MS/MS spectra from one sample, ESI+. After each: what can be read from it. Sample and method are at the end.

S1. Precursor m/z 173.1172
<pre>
(57.0338 | 3)
(67.0544 | 3)
(71.0492 | 3)
(81.0700 | 2)
(95.0856 | 100) C7H11+ (C2H6O3 lost)
(109.1013 | 3)
(113.0597 | 7) C6H9O2+ (C3H8O lost)
(113.0961 | 15) C7H13O+ (C2H4O2 lost)
(123.0805 | 14) C8H11O+ (CH6O2 lost)
(141.0910 | 14) C8H13O2+ (CH4O lost)
(145.1013 | 2)
(159.1016 | 4)
</pre>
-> The ion is C9H17O3+. Estimated probability 1.00. Elutes at 891 s.

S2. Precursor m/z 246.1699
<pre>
(93.0699 | 6) C7H9+ (C5H15NO4 lost)
(95.0492 | 4) C6H7O+ (C6H17NO3 lost)
(97.0647 | 4) C6H9O+ (C6H15NO3 lost)
(99.0439 | 11) C5H7O2+ (C7H17NO2 lost)
(107.0856 | 5) C8H11+ (C4H13NO4 lost)
(119.0854 | 3)
(133.1013 | 29) C10H13+ (C2H11NO4 lost)
(137.0597 | 6)
(137.0962 | 7) C9H13O+ (C3H11NO3 lost)
(139.0754 | 3)
(151.1118 | 65) C10H15O+ (C2H9NO3 lost)
(171.1017 | 11) C9H15O3+ (C3H9NO lost)
(179.1067 | 100) C11H15O2+ (CH9NO2 lost)
(197.0808 | 4)
(197.1171 | 28) C11H17O3+ (CH7NO lost)
(211.1328 | 45) C12H19O3+ (H2O + NH3 lost)
(216.1071 | 6)
(229.1432 | 7) C12H21O4+ (NH3 lost)
</pre>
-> The ion is C12H24NO4+. Estimated probability 1.00. Elutes at 892 s.

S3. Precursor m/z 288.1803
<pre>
(133.1013 | 17) C10H13+ (C4H13NO5 lost)
(137.0598 | 8) C8H9O2+ (C6H17NO3 lost)
(157.1014 | 8) C12H13+ (C2H13NO5 lost)
(175.1119 | 24) C12H15O+ (C2H11NO4 lost)
(178.0946 | 4)
(179.1067 | 7) C11H15O2+ (C3H11NO3 lost)
(193.0860 | 5) C11H13O3+ (C3H13NO2 lost)
(193.1225 | 50) C12H17O2+ (C2H9NO3 lost)
(203.1068 | 25) C13H15O2+ (CH11NO3 lost)
(206.0899 | 4)
(215.8158 | 7)
(221.1174 | 62) C13H17O3+ (CH9NO2 lost)
(238.1154 | 7)
(239.0918 | 7)
(239.1279 | 100) C13H19O4+ (CH7NO lost)
(253.1438 | 9) C14H21O4+ (H2O + NH3 lost)
(271.1178 | 4)
(271.1540 | 25) C14H23O5+ (NH3 lost)
</pre>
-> Likely formula C14H22O5 ([M+NH4]+, ion C14H26NO5+). Estimated probability 0.98. Elutes at 893 s.

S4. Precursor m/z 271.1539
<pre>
(109.0649 | 6) C7H9O+ (C7H14O4 lost)
(133.1012 | 13) C10H13+ (C4H10O5 lost)
(147.1168 | 6) C11H15+ (C3H8O5 lost)
(151.0754 | 7) C9H11O2+ (C5H12O3 lost)
(157.1014 | 6) C12H13+ (C2H10O5 lost)
(161.0961 | 12) C11H13O+ (C3H10O4 lost)
(165.0910 | 7) C10H13O2+ (C4H10O3 lost)
(175.1118 | 25) C12H15O+ (C2H8O4 lost)
(179.0704 | 11)
(179.1066 | 24) C11H15O2+ (C3H8O3 lost)
(193.0860 | 10) C11H13O3+ (C3H10O2 lost)
(193.1224 | 29) C12H17O2+ (C2H6O3 lost)
(203.1066 | 31) C13H15O2+ (CH8O3 lost)
(211.0967 | 6) C11H15O4+ (C3H8O lost)
(221.1173 | 100) C13H17O3+ (CH6O2 lost)
(239.0919 | 10)
(239.1278 | 62) C13H19O4+ (CH4O lost)
(271.1523 | 8) C14H23O5+ (precursor)
</pre>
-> The ion is C14H23O5+. Estimated probability 1.00. Elutes at 894 s.

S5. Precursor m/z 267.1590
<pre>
(111.0441 | 45) C6H7O2+ (C9H16O2 lost)
(133.1012 | 27) C10H13+ (C5H10O4 lost)
(161.0961 | 27) C11H13O+ (C4H10O3 lost)
(165.0911 | 27) C10H13O2+ (C5H10O2 lost)
(173.0963 | 33) C12H13O+ (C3H10O3 lost)
(175.0754 | 37)
(183.1017 | 24) C10H15O3+ (C5H8O lost)
(189.0910 | 41) C12H13O2+ (C3H10O2 lost)
(189.1273 | 32) C13H17O+ (C2H6O3 lost)
(191.1067 | 37) C12H15O2+ (C3H8O2 lost)
(193.0860 | 28) C11H13O3+ (C4H10O lost)
(207.1019 | 51) C12H15O3+ (C3H8O lost)
(207.1380 | 43) C13H19O2+ (C2H4O2 lost)
(209.1173 | 100) C12H17O3+ (C3H6O lost)
(221.1173 | 28) C13H17O3+ (C2H6O lost)
(235.0966 | 43)
(249.1485 | 48) C15H21O3+ (H2O lost)
(267.1589 | 41) C15H23O4+ (precursor)
</pre>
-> The ion is C15H23O4+. Estimated probability 1.00. Elutes at 894 s.

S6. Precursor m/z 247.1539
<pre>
(101.0598 | 16) C5H9O2+ (C7H14O3 lost)
(119.0855 | 46) C9H11+ (C3H12O5 lost)
(127.0753 | 11) C7H11O2+ (C5H12O3 lost)
(137.0962 | 52) C9H13O+ (C3H10O4 lost)
(147.0805 | 20) C10H11O+ (C2H12O4 lost)
(151.1116 | 9) C10H15O+ (C2H8O4 lost)
(155.0702 | 11)
(159.0804 | 10) C11H11O+ (CH12O4 lost)
(159.1170 | 12)
(165.0910 | 100) C10H13O2+ (C2H10O3 lost)
(173.0962 | 11)
(179.1064 | 10) C11H15O2+ (CH8O3 lost)
(187.0753 | 18)
(187.1118 | 14)
(197.1173 | 42) C11H17O3+ (CH6O2 lost)
(201.1284 | 9)
(229.1226 | 10)
(229.1433 | 11) C12H21O4+ (H2O lost)
</pre>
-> Likely formula C12H22O5 ([M+H]+, ion C12H23O5+). Estimated probability 0.95. Elutes at 895 s.

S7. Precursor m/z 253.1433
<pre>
(119.0855 | 27) C9H11+ (C5H10O4 lost)
(133.1013 | 31) C10H13+ (C4H8O4 lost)
(139.0755 | 25) C8H11O2+ (C6H10O2 lost)
(147.0805 | 27) C10H11O+ (C4H10O3 lost)
(161.0598 | 25)
(161.0961 | 57) C11H13O+ (C3H8O3 lost)
(175.0754 | 27) C11H11O2+ (C3H10O2 lost)
(175.1118 | 64) C12H15O+ (C2H6O3 lost)
(179.0703 | 28) C10H11O3+ (C4H10O lost)
(179.1066 | 41) C11H15O2+ (C3H6O2 lost)
(193.0861 | 68) C11H13O3+ (C3H8O lost)
(193.1223 | 64) C12H17O2+ (C2H4O2 lost)
(203.1067 | 100) C13H15O2+ (CH6O2 lost)
(207.1379 | 27) C13H19O2+ (CH2O2 lost)
(221.0812 | 40)
(221.1173 | 99) C13H17O3+ (CH4O lost)
(235.1330 | 64) C14H19O3+ (H2O lost)
(253.1432 | 74) C14H21O4+ (precursor)
</pre>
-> The ion is C14H21O4+. Estimated probability 1.00. Elutes at 895 s.

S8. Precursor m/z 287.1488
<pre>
(111.0441 | 5) C6H7O2+ (C8H16O4 lost)
(121.0648 | 13) C8H9O+ (C6H14O5 lost)
(149.0962 | 10) C10H13O+ (C4H10O5 lost)
(159.0806 | 4)
(163.0754 | 33)
(177.0911 | 48) C11H13O2+ (C3H10O4 lost)
(181.0859 | 18) C10H13O3+ (C4H10O3 lost)
(187.0755 | 3)
(193.0861 | 7) C11H13O3+ (C3H10O3 lost)
(195.1017 | 36) C11H15O3+ (C3H8O3 lost)
(205.0861 | 22) C12H13O3+ (C2H10O3 lost)
(209.1174 | 8) C12H17O3+ (C2H6O3 lost)
(219.1018 | 5) C13H15O3+ (CH8O3 lost)
(223.0967 | 17) C12H15O4+ (C2H8O2 lost)
(227.1068 | 3)
(237.1122 | 100) C13H17O4+ (CH6O2 lost)
(255.1231 | 4) C13H19O5+ (CH4O lost)
(269.1383 | 3)
</pre>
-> Likely formula C14H22O6 ([M+H]+, ion C14H23O6+). Estimated probability 0.97. Elutes at 895 s.

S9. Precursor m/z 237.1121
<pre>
(121.0649 | 17) C8H9O+ (C5H8O3 lost)
(121.1013 | 11) C9H13+ (C4H4O4 lost)
(123.0805 | 98) C8H11O+ (C5H6O3 lost)
(133.0648 | 13) C9H9O+ (C4H8O3 lost)
(135.0804 | 12) C9H11O+ (C4H6O3 lost)
(139.0754 | 22) C8H11O2+ (C5H6O2 lost)
(149.0963 | 13) C10H13O+ (C3H4O3 lost)
(159.0805 | 16) C11H11O+ (C2H6O3 lost)
(161.0596 | 13) C10H9O2+ (C3H8O2 lost)
(161.0962 | 14) C11H13O+ (C2H4O3 lost)
(163.0754 | 100) C10H11O2+ (C3H6O2 lost)
(177.0911 | 75) C11H13O2+ (C2H4O2 lost)
(193.0860 | 31) C11H13O3+ (C2H4O lost)
(195.1016 | 23) C11H15O3+ (C2H2O lost)
(205.0860 | 39) C12H13O3+ (CH4O lost)
(219.1018 | 13) C13H15O3+ (H2O lost)
(219.1380 | 13)
(237.1123 | 54) C13H17O4+ (precursor)
</pre>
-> The ion is C13H17O4+. Estimated probability 1.00. Elutes at 896 s.

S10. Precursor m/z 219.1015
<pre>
(131.0856 | 8) C10H11+ (C3H4O3 lost)
(133.1009 | 3)
(142.0777 | 18) C11H10+•
(145.0651 | 3)
(145.1012 | 9) C11H13+ (C2H2O3 lost)
(157.1012 | 87) C12H13+ (CH2O3 lost)
(159.0804 | 11) C11H11O+ (C2H4O2 lost)
(159.1169 | 6)
(173.0961 | 21) C12H13O+ (CH2O2 lost)
(173.1325 | 4)
(175.1118 | 82) C12H15O+ (CO2 lost)
(177.0910 | 4)
(183.0806 | 8) C13H11O+ (2 H2O lost)
(187.0752 | 3)
(191.1067 | 5) C12H15O2+ (CO lost)
(201.0910 | 100) C13H13O2+ (H2O lost)
(201.1267 | 3)
(219.1017 | 86) C13H15O3+ (precursor)
</pre>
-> The ion is C13H15O3+. May be an in-source fragment. Estimated probability 1.00. Elutes at 897 s.

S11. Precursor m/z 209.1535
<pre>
(67.0543 | 4)
(107.0855 | 5) C8H11+ (C5H10O2 lost)
(109.1012 | 100) C8H13+ (C5H8O2 lost)
(111.0440 | 5) C6H7O2+ (C7H14 lost)
(113.0597 | 7) C6H9O2+ (C7H12 lost)
(121.1012 | 16) C9H13+ (C4H8O2 lost)
(127.1118 | 9) C8H15O+ (C5H6O lost)
(131.0856 | 4) C10H11+ (C3H10O2 lost)
(135.0805 | 5) C9H11O+ (C4H10O lost)
(145.1011 | 5) C11H13+ (C2H8O2 lost)
(149.0961 | 35) C10H13O+ (C3H8O lost)
(149.1325 | 11) C11H17+ (C2H4O2 lost)
(163.1117 | 9) C11H15O+ (C2H6O lost)
(173.1325 | 5) C13H17+ (2 H2O lost)
(177.0910 | 7)
(191.1066 | 16)
(191.1430 | 12) C13H19O+ (H2O lost)
(209.1536 | 10) C13H21O2+ (precursor)
</pre>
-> The ion is C13H21O2+. Estimated probability 1.00. Elutes at 898 s.

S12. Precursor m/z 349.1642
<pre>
(215.1070 | 31) C14H15O2+ (C5H10O4 lost)
(229.1224 | 39) C15H17O2+ (C4H8O4 lost)
(243.1018 | 29) C15H15O3+ (C4H10O3 lost)
(243.1381 | 37) C16H19O2+ (C3H6O4 lost)
(257.1174 | 26) C16H17O3+ (C3H8O3 lost)
(257.1537 | 25) C17H21O2+ (C2H4O4 lost)
(271.1331 | 46) C17H19O3+ (C2H6O3 lost)
(275.1273 | 24) C16H19O4+ (C3H6O2 lost)
(285.1489 | 37) C18H21O3+ (CH2O2 + H2O lost)
(289.1064 | 30) C16H17O5+ (C3H8O lost)
(289.1434 | 43) C17H21O4+ (C2H4O2 lost)
(299.1277 | 25) C18H19O4+ (CH6O2 lost)
(303.1229 | 24) C17H19O5+ (C2H6O lost)
(303.1590 | 52) C18H23O4+ (CH2O2 lost)
(313.1434 | 29) C19H21O4+ (2 H2O lost)
(317.1369 | 32)
(331.1538 | 71) C19H23O5+ (H2O lost)
(349.1632 | 100) C19H25O6+ (precursor)
</pre>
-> Likely formula C19H24O6 ([M+H]+, ion C19H25O6+). Estimated probability 0.72. Elutes at 900 s.

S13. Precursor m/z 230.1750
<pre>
(107.0855 | 3)
(109.1012 | 4)
(111.0805 | 3)
(114.0914 | 50)
(119.0857 | 4)
(121.1012 | 15) C9H13+ (C3H11NO3 lost)
(129.0910 | 3)
(135.1168 | 4) C10H15+ (C2H9NO3 lost)
(137.0962 | 22) C9H13O+ (C3H11NO2 lost)
(146.1176 | 13)
(149.1326 | 15) C11H17+ (CH7NO3 lost)
(153.1272 | 3)
(177.1275 | 27) C12H17O+ (2 H2O + NH3 lost)
(180.1099 | 4)
(195.1380 | 100) C12H19O2+ (H2O + NH3 lost)
(198.1489 | 3)
(213.1485 | 17) C12H21O3+ (NH3 lost)
(230.1754 | 3) C12H24NO3+ (precursor)
</pre>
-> The ion is C12H24NO3+. Estimated probability 1.00. Elutes at 901 s.

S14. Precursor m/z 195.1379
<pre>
(85.0648 | 8) C5H9O+ (C7H10O lost)
(93.0700 | 12) C7H9+ (C5H10O2 lost)
(107.0855 | 19) C8H11+ (C4H8O2 lost)
(109.1012 | 9) C8H13+ (C4H6O2 lost)
(111.0804 | 13) C7H11O+ (C5H8O lost)
(119.0856 | 16) C9H11+ (C3H8O2 lost)
(121.0648 | 12) C8H9O+ (C4H10O lost)
(121.1012 | 75) C9H13+ (C3H6O2 lost)
(135.0805 | 22) C9H11O+ (C3H8O lost)
(135.1169 | 21) C10H15+ (C2H4O2 lost)
(137.0962 | 100) C9H13O+ (C3H6O lost)
(149.1326 | 30) C11H17+ (CH2O2 lost)
(159.1169 | 10) C12H15+ (2 H2O lost)
(163.0392 | 11)
(163.0753 | 9)
(177.1274 | 47) C12H17O+ (H2O lost)
(177.1638 | 7)
(195.1380 | 84) C12H19O2+ (precursor)
</pre>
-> The ion is C12H19O2+. Estimated probability 1.00. Elutes at 901 s.

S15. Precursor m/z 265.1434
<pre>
(135.0804 | 22) C9H11O+ (C6H10O3 lost)
(159.0804 | 23) C11H11O+ (C4H10O3 lost)
(159.1169 | 26) C12H15+ (C3H6O4 lost)
(163.0390 | 59) C9H7O3+ (C6H14O lost)
(163.0753 | 25) C10H11O2+ (C5H10O2 lost)
(177.0910 | 27) C11H13O2+ (C4H8O2 lost)
(187.1116 | 27) C13H15O+ (C2H6O3 lost)
(191.0703 | 45) C11H11O3+ (C4H10O lost)
(191.1067 | 30) C12H15O2+ (C3H6O2 lost)
(205.0498 | 32)
(205.0861 | 55) C12H13O3+ (C3H8O lost)
(205.1223 | 37) C13H17O2+ (C2H4O2 lost)
(219.1020 | 24) C13H15O3+ (C2H6O lost)
(219.1380 | 38) C14H19O2+ (CH2O2 lost)
(233.0810 | 29)
(233.1173 | 28) C14H17O3+ (CH4O lost)
(247.1329 | 60) C15H19O3+ (H2O lost)
(265.1432 | 100) C15H21O4+ (precursor)
</pre>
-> The ion is C15H21O4+. Estimated probability 1.00. Elutes at 903 s.

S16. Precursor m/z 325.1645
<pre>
(177.0910 | 45) C11H13O2+ (C6H12O4 lost)
(205.0861 | 61) C12H13O3+ (C5H12O3 lost)
(205.1225 | 39) C13H17O2+ (C4H8O4 lost)
(219.1019 | 60) C13H15O3+ (C4H10O3 lost)
(229.1225 | 39) C15H17O2+ (C2H8O4 lost)
(233.0809 | 56)
(233.1174 | 93) C14H17O3+ (C3H8O3 lost)
(247.0968 | 62) C14H15O4+ (C3H10O2 lost)
(247.1329 | 76) C15H19O3+ (C2H6O3 lost)
(261.1487 | 39) C16H21O3+ (CH2O2 + H2O lost)
(265.1074 | 66) C14H17O5+ (C3H8O lost)
(265.1436 | 45) C15H21O4+ (C2H4O2 lost)
(275.1279 | 67) C16H19O4+ (CH6O2 lost)
(279.1228 | 38) C15H19O5+ (C2H6O lost)
(293.1013 | 60)
(293.1382 | 83) C16H21O5+ (CH4O lost)
(307.1538 | 78) C17H23O5+ (H2O lost)
(325.1641 | 100) C17H25O6+ (precursor)
</pre>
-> Likely formula C17H24O6 ([M+H]+, ion C17H25O6+). Estimated probability 0.86. Elutes at 903 s.

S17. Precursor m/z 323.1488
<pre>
(203.1069 | 43) C13H15O2+ (C4H8O4 lost)
(217.0862 | 32) C13H13O3+ (C4H10O3 lost)
(217.1224 | 52) C14H17O2+ (C3H6O4 lost)
(227.1064 | 34) C15H15O2+ (C2H8O4 lost)
(231.1018 | 44) C14H15O3+ (C3H8O3 lost)
(231.1382 | 37) C15H19O2+ (C2H4O4 lost)
(245.1175 | 77) C15H17O3+ (C2H6O3 lost)
(249.1126 | 42) C14H17O4+ (C3H6O2 lost)
(259.1333 | 40) C16H19O3+ (CH2O2 + H2O lost)
(263.0932 | 32)
(263.1277 | 73) C15H19O4+ (C2H4O2 lost)
(273.1122 | 41) C16H17O4+ (CH6O2 lost)
(277.1439 | 62) C16H21O4+ (CH2O2 lost)
(291.1050 | 41)
(291.1227 | 65) C16H19O5+ (CH4O lost)
(305.1384 | 73) C17H21O5+ (H2O lost)
(305.1744 | 38)
(323.1483 | 100) C17H23O6+ (precursor)
</pre>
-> The ion is C17H23O6+. Estimated probability 1.00. Elutes at 904 s.

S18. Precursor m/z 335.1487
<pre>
(157.1013 | 22) C12H13+ (C6H10O6 lost)
(173.0962 | 22) C12H13O+ (C6H10O5 lost)
(201.0910 | 26) C13H13O2+ (C5H10O4 lost)
(201.1274 | 20) C14H17O+ (C4H6O5 lost)
(215.1068 | 34) C14H15O2+ (C4H8O4 lost)
(229.1224 | 42) C15H17O2+ (C3H6O4 lost)
(243.1021 | 20) C15H15O3+ (C3H8O3 lost)
(243.1382 | 29) C16H19O2+ (C2H4O4 lost)
(257.1175 | 42) C16H17O3+ (C2H6O3 lost)
(271.1332 | 31) C17H19O3+ (CH2O2 + H2O lost)
(271.1692 | 22)
(275.1278 | 44) C16H19O4+ (C2H4O2 lost)
(289.1434 | 49) C17H21O4+ (CH2O2 lost)
(289.1794 | 22)
(303.1212 | 29)
(317.1384 | 53) C18H21O5+ (H2O lost)
(317.1746 | 40)
(335.1475 | 100) C18H23O6+ (precursor)
</pre>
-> The ion is C18H23O6+. Estimated probability 1.00. Elutes at 907 s.

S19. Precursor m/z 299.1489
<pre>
(111.0440 | 37) C6H7O2+ (C9H16O4 lost)
(161.0963 | 40) C11H13O+ (C4H10O5 lost)
(165.0910 | 35) C10H13O2+ (C5H10O4 lost)
(175.1118 | 39) C12H15O+ (C3H8O5 lost)
(179.0703 | 36) C10H11O3+ (C5H12O3 lost)
(179.1069 | 34) C11H15O2+ (C4H8O4 lost)
(189.0910 | 62) C12H13O2+ (C3H10O4 lost)
(193.1224 | 55) C12H17O2+ (C3H6O4 lost)
(203.1070 | 49) C13H15O2+ (C2H8O4 lost)
(207.1016 | 57) C12H15O3+ (C3H8O3 lost)
(221.1174 | 100) C13H17O3+ (C2H6O3 lost)
(235.0969 | 35) C13H15O4+ (C2H8O2 lost)
(239.0913 | 39) C12H15O5+ (C3H8O lost)
(239.1064 | 34)
(239.1277 | 56) C13H19O4+ (C2H4O2 lost)
(249.1123 | 68) C14H17O4+ (CH6O2 lost)
(267.1226 | 48) C14H19O5+ (CH4O lost)
(281.1382 | 43) C15H21O5+ (H2O lost)
</pre>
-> Likely formula C15H22O6 ([M+H]+, ion C15H23O6+). Estimated probability 0.89. Elutes at 908 s.

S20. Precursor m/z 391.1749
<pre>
(149.0234 | 59) C8H5O3+
(253.1223 | 26) C17H17O2+ (C4H10O5 lost)
(257.1171 | 24) C16H17O3+ (C5H10O4 lost)
(267.1382 | 31) C18H19O2+ (C3H8O5 lost)
(271.1328 | 30) C17H19O3+ (C4H8O4 lost)
(285.1117 | 35) C17H17O4+ (C4H10O3 lost)
(285.1490 | 36) C18H21O3+ (C3H6O4 lost)
(295.1334 | 24) C19H19O3+ (C2H8O4 lost)
(299.1273 | 34) C18H19O4+ (C3H8O3 lost)
(313.1431 | 44) C19H21O4+ (C2H6O3 lost)
(317.1384 | 25) C18H21O5+ (C3H6O2 lost)
(327.1585 | 34) C20H23O4+ (CH2O2 + H2O lost)
(331.1533 | 46) C19H23O5+ (C2H4O2 lost)
(345.1696 | 43) C20H25O5+ (CH2O2 lost)
(359.1480 | 36)
(373.1276 | 36)
(373.1642 | 67) C21H25O6+ (H2O lost)
(391.1754 | 100) C21H27O7+ (precursor)
</pre>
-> Likely formula C21H26O7 ([M+H]+, ion C21H27O7+). Estimated probability 0.83. Elutes at 909 s.
Chance of each structure for C21H26O7 [M+H]+: COC1=CC(O)C2CC3OC(=O)CC4C(C)=C(OC)C(=O)C(C2(C)C1=O)C34C: 8% | Salvinorin B, COC(=O)C1CC(O)C(=O)C2C1(C)CCC1C(=O)OC(c3ccoc3)CC12C: 6% | none of these: 86%

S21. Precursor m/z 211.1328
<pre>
(83.0492 | 13) C5H7O+ (C7H12O2 lost)
(107.0856 | 13) C8H11+ (C4H8O3 lost)
(109.0649 | 15) C7H9O+ (C5H10O2 lost)
(123.0805 | 18) C8H11O+ (C4H8O2 lost)
(127.0754 | 32) C7H11O2+ (C5H8O lost)
(133.1012 | 19) C10H13+ (C2H6O3 lost)
(135.0805 | 14) C9H11O+ (C3H8O2 lost)
(137.0598 | 27) C8H9O2+ (C4H10O lost)
(137.0962 | 42) C9H13O+ (C3H6O2 lost)
(147.1169 | 28) C11H15+ (CH2O2 + H2O lost)
(151.0755 | 26) C9H11O2+ (C3H8O lost)
(151.1118 | 100) C10H15O+ (C2H4O2 lost)
(165.1275 | 22) C11H17O+ (CH2O2 lost)
(175.1118 | 14) C12H15O+ (2 H2O lost)
(179.0703 | 15)
(179.1067 | 54) C11H15O2+ (CH4O lost)
(193.1224 | 48) C12H17O2+ (H2O lost)
(211.1330 | 69) C12H19O3+ (precursor)
</pre>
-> The ion is C12H19O3+. Estimated probability 1.00. Elutes at 911 s.

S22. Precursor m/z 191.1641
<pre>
(57.0702 | 9) C4H9+ (C6H14O3 lost)
(59.0494 | 100) C3H7O+ (C7H16O2 lost)
(107.0856 | 5) C8H11+ (C2H12O3 lost)
(117.0698 | 8)
(117.0910 | 6) C6H13O2+ (C4H10O lost)
(119.0856 | 4)
(121.1012 | 5) C9H13+ (CH10O3 lost)
(127.0213 | 5)
(131.0857 | 13)
(135.0806 | 6)
(142.0945 | 7)
(145.0648 | 7)
(145.1013 | 13)
(149.0963 | 10)
(163.0753 | 10)
(163.1119 | 7)
(173.0962 | 10)
(173.1329 | 5)
</pre>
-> Likely formula C10H22O3 ([M+H]+, ion C10H23O3+). Likely class: Organooxygen compounds. Estimated probability 0.94. Elutes at 911 s.

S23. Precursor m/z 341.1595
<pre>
(175.0755 | 46) C11H11O2+ (C6H14O5 lost)
(189.0912 | 60) C12H13O2+ (C5H12O5 lost)
(203.1066 | 65) C13H15O2+ (C4H10O5 lost)
(217.0861 | 51)
(217.1225 | 54) C14H17O2+ (C3H8O5 lost)
(221.1174 | 47) C13H17O3+ (C4H8O4 lost)
(231.1017 | 76) C14H15O3+ (C3H10O4 lost)
(235.1330 | 52) C14H19O3+ (C3H6O4 lost)
(245.1176 | 52) C15H17O3+ (C2H8O4 lost)
(249.1126 | 73) C14H17O4+ (C3H8O3 lost)
(263.1282 | 100) C15H19O4+ (C2H6O3 lost)
(267.1225 | 42) C14H19O5+ (C3H6O2 lost)
(277.1075 | 49) C15H17O5+ (C2H8O2 lost)
(281.1382 | 74) C15H21O5+ (C2H4O2 lost)
(291.1229 | 67) C16H19O5+ (CH6O2 lost)
(295.1538 | 52) C16H23O5+ (CH2O2 lost)
(309.1328 | 81) C16H21O6+ (CH4O lost)
(323.1483 | 55) C17H23O6+ (H2O lost)
</pre>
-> Likely formula C17H24O7 ([M+H]+, ion C17H25O7+). Estimated probability 0.95. Elutes at 914 s.

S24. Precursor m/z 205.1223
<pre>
(87.0442 | 100) C4H7O2+ (C9H10 lost)
(105.0336 | 4) C7H5O+ (C6H12O lost)
(117.0700 | 10) C9H9+ (C4H8O2 lost)
(131.0856 | 6) C10H11+ (C3H6O2 lost)
(145.0649 | 15) C10H9O+ (C3H8O lost)
(145.1013 | 22) C11H13+ (C2H4O2 lost)
(149.0235 | 13)
(149.0962 | 5) C10H13O+ (C3H4O lost)
(159.0807 | 6) C11H11O+ (C2H6O lost)
(159.1169 | 15) C12H15+ (CH2O2 lost)
(163.0391 | 5)
(163.0755 | 5) C10H11O2+ (C3H6 lost)
(163.1118 | 12) C11H15O+ (C2H2O lost)
(177.0911 | 14) C11H13O2+ (C2H4 lost)
(177.1275 | 9) C12H17O+ (CO lost)
(187.0756 | 10)
(187.1119 | 13) C13H15O+ (H2O lost)
(205.1225 | 83) C13H17O2+ (precursor)
</pre>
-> The ion is C13H17O2+. Estimated probability 0.99. Elutes at 915 s.

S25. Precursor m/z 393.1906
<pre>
(227.1068 | 55) C15H15O2+ (C6H14O5 lost)
(255.1015 | 58)
(255.1380 | 55) C17H19O2+ (C4H10O5 lost)
(269.1176 | 74)
(273.1125 | 60) C16H17O4+ (C5H12O3 lost)
(287.1283 | 71) C17H19O4+ (C4H10O3 lost)
(297.1488 | 59) C19H21O3+ (C2H8O4 lost)
(301.1429 | 64) C18H21O4+ (C3H8O3 lost)
(315.1230 | 100) C18H19O5+ (C3H10O2 lost)
(315.1589 | 86) C19H23O4+ (C2H6O3 lost)
(329.1389 | 57) C19H21O5+ (C2H8O2 lost)
(333.1328 | 89) C18H21O6+ (C3H8O lost)
(347.1490 | 71) C19H23O6+ (C2H6O lost)
(361.1267 | 72)
(361.1646 | 56) C20H25O6+ (CH4O lost)
(375.1437 | 93)
(375.1801 | 99) C21H27O6+ (H2O lost)
(393.1906 | 90) C21H29O7+ (precursor)
</pre>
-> The ion is C21H29O7+. Estimated probability 0.98. Elutes at 916 s.

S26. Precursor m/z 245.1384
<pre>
(93.0699 | 5) C7H9+ (C5H12O5 lost)
(107.0855 | 2)
(135.0805 | 25) C9H11O+ (C3H10O4 lost)
(139.0755 | 9) C8H11O2+ (C4H10O3 lost)
(153.0911 | 23) C9H13O2+ (C3H8O3 lost)
(163.0753 | 4) C10H11O2+ (C2H10O3 lost)
(167.1066 | 3)
(181.0860 | 100) C10H13O3+ (C2H8O2 lost)
(199.0966 | 10) C10H15O4+ (C2H6O lost)
(213.1122 | 13) C11H17O4+ (CH4O lost)
</pre>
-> Likely formula C12H20O5 ([M+H]+, ion C12H21O5+). Estimated probability 0.98. Elutes at 917 s.

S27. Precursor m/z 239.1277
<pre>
(95.0492 | 3) C6H7O+ (C7H12O3 lost)
(101.0598 | 7)
(119.0855 | 4) C9H11+ (C4H8O4 lost)
(123.0441 | 10) C7H7O2+ (C6H12O2 lost)
(123.0805 | 6) C8H11O+ (C5H8O3 lost)
(133.1013 | 5) C10H13+ (C3H6O4 lost)
(139.0753 | 3)
(151.1118 | 3) C10H15O+ (C3H4O3 lost)
(161.0962 | 17) C11H13O+ (C2H6O3 lost)
(165.0910 | 4) C10H13O2+ (C3H6O2 lost)
(179.0704 | 5) C10H11O3+ (C3H8O lost)
(179.1067 | 35) C11H15O2+ (C2H4O2 lost)
(189.0912 | 3) C12H13O2+ (CH6O2 lost)
(193.1224 | 5) C12H17O2+ (CH2O2 lost)
(203.1068 | 3) C13H15O2+ (2 H2O lost)
(207.1017 | 47) C12H15O3+ (CH4O lost)
(221.1174 | 10) C13H17O3+ (H2O lost)
(239.1279 | 100) C13H19O4+ (precursor)
</pre>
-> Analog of Methyl jasmonate (CCC=CCC1C(=O)CCC1CC(=O)OC); mass difference +13.9793, +O -H2. So [M+H]+ of C13H18O4. The formula is firmer than the structure. Elutes at 917 s.

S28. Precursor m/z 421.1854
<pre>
(255.1381 | 46) C17H19O2+ (C5H10O6 lost)
(269.1172 | 45) C17H17O3+ (C5H12O5 lost)
(283.1333 | 54) C18H19O3+ (C4H10O5 lost)
(297.1492 | 48) C19H21O3+ (C3H8O5 lost)
(315.1585 | 44) C19H23O4+ (C3H6O4 lost)
(325.1435 | 51) C20H21O4+ (C2H8O4 lost)
(329.1380 | 55) C19H21O5+ (C3H8O3 lost)
(343.1172 | 42) C19H19O6+ (C3H10O2 lost)
(343.1538 | 79) C20H23O5+ (C2H6O3 lost)
(357.1701 | 51) C21H25O5+ (CH2O2 + H2O lost)
(361.1267 | 42)
(361.1639 | 44) C20H25O6+ (C2H4O2 lost)
(371.1490 | 43) C21H23O6+ (CH6O2 lost)
(375.1797 | 52) C21H27O6+ (CH2O2 lost)
(389.1580 | 48)
(403.1383 | 43)
(403.1750 | 87) C22H27O7+ (H2O lost)
(421.1861 | 100) C22H29O8+ (precursor)
</pre>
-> Likely formula C22H28O8 ([M+H]+, ion C22H29O8+). Estimated probability 0.89. Elutes at 917 s.

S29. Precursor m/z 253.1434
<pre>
(95.0492 | 21) C6H7O+ (C8H14O3 lost)
(107.0492 | 42) C7H7O+ (C7H14O3 lost)
(123.0805 | 52) C8H11O+ (C6H10O3 lost)
(147.0804 | 20) C10H11O+ (C4H10O3 lost)
(165.0910 | 25) C10H13O2+ (C4H8O2 lost)
(167.0704 | 79) C9H11O3+ (C5H10O lost)
(175.0755 | 26) C11H11O2+ (C3H10O2 lost)
(175.1119 | 41) C12H15O+ (C2H6O3 lost)
(179.1067 | 72) C11H15O2+ (C3H6O2 lost)
(193.0860 | 57) C11H13O3+ (C3H8O lost)
(193.1224 | 79) C12H17O2+ (C2H4O2 lost)
(203.1067 | 21) C13H15O2+ (CH6O2 lost)
(207.1381 | 22) C13H19O2+ (CH2O2 lost)
(211.0966 | 28) C11H15O4+ (C3H6 lost)
(221.0809 | 37)
(221.1173 | 100) C13H17O3+ (CH4O lost)
(235.1330 | 40) C14H19O3+ (H2O lost)
(253.1435 | 46) C14H21O4+ (precursor)
</pre>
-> The ion is C14H21O4+. Estimated probability 1.00. Elutes at 918 s.

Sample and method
Listed for the study as a whole: Synechococcus, environmental samples
MS platform: Q Exactive HF
Preparation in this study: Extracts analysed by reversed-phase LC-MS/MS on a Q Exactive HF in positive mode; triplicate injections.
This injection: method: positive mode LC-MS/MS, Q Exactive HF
Dataset: DOM Interlab-LCMS 2021 - Lab24
Keywords: InterLab Study, DOM
